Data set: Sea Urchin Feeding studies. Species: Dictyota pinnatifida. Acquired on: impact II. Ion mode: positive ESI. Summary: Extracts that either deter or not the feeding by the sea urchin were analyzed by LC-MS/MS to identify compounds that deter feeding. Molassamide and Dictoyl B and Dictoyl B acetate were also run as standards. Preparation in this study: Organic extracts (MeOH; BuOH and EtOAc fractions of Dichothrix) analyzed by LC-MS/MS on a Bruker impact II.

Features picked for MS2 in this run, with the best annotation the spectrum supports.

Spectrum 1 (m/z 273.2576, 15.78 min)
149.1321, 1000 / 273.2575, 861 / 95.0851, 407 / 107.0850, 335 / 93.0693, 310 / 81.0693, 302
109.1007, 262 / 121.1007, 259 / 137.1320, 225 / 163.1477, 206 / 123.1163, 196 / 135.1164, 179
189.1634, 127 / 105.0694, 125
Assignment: Ion formula C20H33+; adduct and structure open. (p = 1.00).
Peak formulas, by exact mass: m/z 81.0693 C6H9+ (C14H24 lost); m/z 93.0693 C7H9+ (C13H24 lost); m/z 95.0851 C7H11+ (C13H22 lost); m/z 105.0694 C8H9+ (C12H24 lost); m/z 107.0850 C8H11+ (C12H22 lost); m/z 109.1007 C8H13+ (C12H20 lost); m/z 123.1163 C9H15+ (C11H18 lost); m/z 135.1164 C10H15+ (C10H18 lost); m/z 137.1320 C10H17+ (C10H16 lost); m/z 149.1321 C11H17+ (C9H16 lost); m/z 163.1477 C12H19+ (C8H14 lost); m/z 189.1634 C14H21+ (C6H12 lost); m/z 273.2575 C20H33+ (precursor)

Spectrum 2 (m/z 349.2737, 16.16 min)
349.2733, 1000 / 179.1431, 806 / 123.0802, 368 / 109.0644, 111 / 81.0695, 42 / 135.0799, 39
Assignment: Ion C22H37O3+, likely [M+H]+ of C22H36O3; structure open. (p = 0.94).
Peak formulas, by exact mass: m/z 81.0695 C6H9+; m/z 109.0644 C7H9O+; m/z 123.0802 C8H11O+; m/z 135.0799 C9H11O+; m/z 179.1431 C12H19O+ (C10H18O2 lost); m/z 349.2733 C22H37O3+ (precursor)
Candidates for C22H36O3 [M+H]+, with the chance of each: 12,15-Epoxy-13,14-dimethyleicosa-10,12,14-trienoic acid, CCCCCc1oc(C=CCCCCCCCCC(=O)O)c(C)c1C 0.50; 10-(4-octylfuran-3-yl)dec-8-enoic acid, CCCCCCCCc1cocc1CC=CCCCCCCC(=O)O 0.04; other 0.46

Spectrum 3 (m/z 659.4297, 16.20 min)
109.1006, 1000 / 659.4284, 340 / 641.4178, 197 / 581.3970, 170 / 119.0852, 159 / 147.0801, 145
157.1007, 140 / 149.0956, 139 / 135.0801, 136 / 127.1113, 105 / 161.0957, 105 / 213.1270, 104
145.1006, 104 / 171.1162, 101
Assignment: [M+H]+ of Fucoxanthin (C42H58O6); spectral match. C1(C)(C)CC(O)CC2(C)OC12CC(=O)C(C)=CC=CC(C)=CC=CC=C(C)C=CC=C(C)C=C=C1C(C)(C)CC(OC(C)=O)CC1(C)O.
Peak formulas, by exact mass: m/z 109.1006 C8H13+; m/z 119.0852 C9H11+; m/z 135.0801 C9H11O+; m/z 147.0801 C10H11O+; m/z 149.0956 C10H13O+; m/z 161.0957 C11H13O+; m/z 213.1270 C15H17O+; m/z 659.4284 C42H59O6+ (precursor)

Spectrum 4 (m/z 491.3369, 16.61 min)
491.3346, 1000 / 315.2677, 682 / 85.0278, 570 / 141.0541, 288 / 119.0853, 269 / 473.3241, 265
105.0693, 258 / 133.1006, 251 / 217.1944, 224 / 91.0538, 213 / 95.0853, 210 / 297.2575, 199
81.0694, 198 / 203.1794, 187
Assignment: Tentative composition C29H47O6+. (p = 0.80).
Peak formulas, by exact mass: m/z 81.0694 C6H9+; m/z 85.0278 C4H5O2+; m/z 91.0538 C7H7+; m/z 95.0853 C7H11+; m/z 105.0693 C8H9+; m/z 119.0853 C9H11+; m/z 141.0541 C7H9O3+; m/z 203.1794 C15H23+; m/z 217.1944 C16H25+; m/z 297.2575 C22H33+ (C7H14O6 lost); m/z 315.2677 C22H35O+ (C7H12O5 lost); m/z 473.3241 C29H45O5+ (H2O lost); m/z 491.3346 C29H47O6+ (precursor)

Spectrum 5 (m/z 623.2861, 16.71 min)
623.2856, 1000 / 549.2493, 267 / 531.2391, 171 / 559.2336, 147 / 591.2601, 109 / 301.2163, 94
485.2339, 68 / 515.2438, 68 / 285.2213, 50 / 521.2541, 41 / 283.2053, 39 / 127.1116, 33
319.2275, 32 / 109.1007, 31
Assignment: Ion C36H39N4O6+, likely [M+H]+ of C36H38N4O6; structure open. (p = 0.97).
Peak formulas, by exact mass: m/z 109.1007 C8H13+; m/z 283.2053 C20H27O+; m/z 285.2213 C20H29O+; m/z 301.2163 C20H29O2+; m/z 319.2275 C20H31O3+; m/z 521.2541 C32H33N4O3+ (C4H6O3 lost); m/z 549.2493 C33H33N4O4+ (C3H6O2 lost); m/z 559.2336 C34H31N4O4+ (C2H8O2 lost); m/z 591.2601 C35H35N4O5+ (CH4O lost); m/z 623.2856 C36H39N4O6+ (precursor)

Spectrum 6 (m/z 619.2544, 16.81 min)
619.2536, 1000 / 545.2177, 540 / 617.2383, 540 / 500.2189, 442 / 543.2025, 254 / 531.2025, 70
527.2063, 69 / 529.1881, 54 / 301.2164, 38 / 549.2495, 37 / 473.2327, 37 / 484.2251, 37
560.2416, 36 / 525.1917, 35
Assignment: Ion C36H35N4O6+, likely [M+H]+ of C36H34N4O6; structure open. Likely class: Tetrapyrroles and derivatives. (p = 0.95).
Peak formulas, by exact mass: m/z 484.2251 C34H30NO2+ (C2H5N3O4 lost); m/z 525.1917 C33H25N4O3+ (C3H10O3 lost); m/z 527.2063 C33H27N4O3+ (C3H8O3 lost); m/z 531.2025 C32H27N4O4+ (C4H8O2 lost); m/z 543.2025 C33H27N4O4+ (C3H8O2 lost); m/z 545.2177 C33H29N4O4+ (C3H6O2 lost); m/z 549.2495 C33H33N4O4+ (C3H2O2 lost); m/z 619.2536 C36H35N4O6+ (precursor)

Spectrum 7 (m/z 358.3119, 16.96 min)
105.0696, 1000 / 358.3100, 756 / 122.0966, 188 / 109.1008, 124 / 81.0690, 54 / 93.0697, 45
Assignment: Ion C24H40NO+, likely [M+H]+ of C24H39NO; structure open. (p = 0.95).
Peak formulas, by exact mass: m/z 81.0690 C6H9+; m/z 93.0697 C7H9+; m/z 105.0696 C8H9+; m/z 109.1008 C8H13+; m/z 122.0966 C8H12N+; m/z 358.3100 C24H40NO+ (precursor)

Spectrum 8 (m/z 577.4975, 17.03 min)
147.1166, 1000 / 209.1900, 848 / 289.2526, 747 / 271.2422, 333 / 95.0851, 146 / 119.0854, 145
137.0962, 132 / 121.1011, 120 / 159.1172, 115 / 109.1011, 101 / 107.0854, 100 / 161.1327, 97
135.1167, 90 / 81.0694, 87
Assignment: Tentative composition C40H65O2+. (p = 0.78).
Peak formulas, by exact mass: m/z 81.0694 C6H9+; m/z 95.0851 C7H11+; m/z 107.0854 C8H11+; m/z 109.1011 C8H13+; m/z 119.0854 C9H11+; m/z 135.1167 C10H15+; m/z 137.0962 C9H13O+; m/z 161.1327 C12H17+; m/z 209.1900 C14H25O+; m/z 271.2422 C20H31+; m/z 289.2526 C20H33O+

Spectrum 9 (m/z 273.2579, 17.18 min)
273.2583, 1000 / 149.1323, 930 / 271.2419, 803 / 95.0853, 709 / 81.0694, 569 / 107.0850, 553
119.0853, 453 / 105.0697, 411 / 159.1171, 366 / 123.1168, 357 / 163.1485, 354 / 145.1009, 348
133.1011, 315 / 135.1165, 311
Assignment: Ion formula C20H33+; adduct and structure open. (p = 0.99).
Peak formulas, by exact mass: m/z 81.0694 C6H9+ (C14H24 lost); m/z 95.0853 C7H11+ (C13H22 lost); m/z 105.0697 C8H9+ (C12H24 lost); m/z 107.0850 C8H11+ (C12H22 lost); m/z 119.0853 C9H11+ (C11H22 lost); m/z 123.1168 C9H15+ (C11H18 lost); m/z 135.1165 C10H15+ (C10H18 lost); m/z 149.1323 C11H17+ (C9H16 lost); m/z 163.1485 C12H19+ (C8H14 lost); m/z 273.2583 C20H33+ (precursor)

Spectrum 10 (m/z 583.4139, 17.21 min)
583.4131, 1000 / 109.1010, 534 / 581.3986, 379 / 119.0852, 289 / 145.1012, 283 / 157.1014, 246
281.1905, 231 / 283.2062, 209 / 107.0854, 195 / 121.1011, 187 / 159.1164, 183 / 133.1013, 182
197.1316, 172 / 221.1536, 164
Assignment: Ion C40H55O3+, likely [M+H]+ of C40H54O3; structure open. Likely class: Prenol lipids. (p = 0.98).
Peak formulas, by exact mass: m/z 107.0854 C8H11+; m/z 109.1010 C8H13+; m/z 119.0852 C9H11+; m/z 221.1536 C14H21O2+; m/z 281.1905 C20H25O+; m/z 283.2062 C20H27O+; m/z 583.4131 C40H55O3+ (precursor)

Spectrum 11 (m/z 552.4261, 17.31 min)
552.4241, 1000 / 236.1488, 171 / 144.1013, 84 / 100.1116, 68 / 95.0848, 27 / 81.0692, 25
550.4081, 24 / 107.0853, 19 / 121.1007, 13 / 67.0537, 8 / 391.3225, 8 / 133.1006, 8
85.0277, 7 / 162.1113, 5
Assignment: lyso-DGTS or lyso-DGTA betaine lipid; LDGTS 22:3; C32H57NO6; [M+H]+.
Peak formulas, by exact mass: m/z 67.0537 C5H7+; m/z 81.0692 C6H9+; m/z 85.0277 C4H5O2+; m/z 95.0848 C7H11+; m/z 100.1116 C6H14N+; m/z 107.0853 C8H11+; m/z 144.1013 C7H14NO2+; m/z 236.1488 C10H22NO5+; m/z 552.4241 C32H58NO6+ (precursor)

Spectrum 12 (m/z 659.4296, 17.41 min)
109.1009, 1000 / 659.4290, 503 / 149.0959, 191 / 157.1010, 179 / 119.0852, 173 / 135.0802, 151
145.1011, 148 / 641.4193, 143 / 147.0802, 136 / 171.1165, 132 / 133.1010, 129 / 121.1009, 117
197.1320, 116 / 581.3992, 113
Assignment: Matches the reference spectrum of Fucoxanthin. Formula C42H58O6, ion [M+H]+, structure CC(=O)OC1CC(C)(C)C(=C=CC(C)=CC=CC(C)=CC=CC=C(C)C=CC=C(C)C(=O)CC23OC2(C)CC(O)CC3(C)C)C(C)(O)C1.
Peak formulas, by exact mass: m/z 109.1009 C8H13+; m/z 119.0852 C9H11+; m/z 135.0802 C9H11O+; m/z 147.0802 C10H11O+; m/z 149.0959 C10H13O+; m/z 659.4290 C42H59O6+ (precursor)
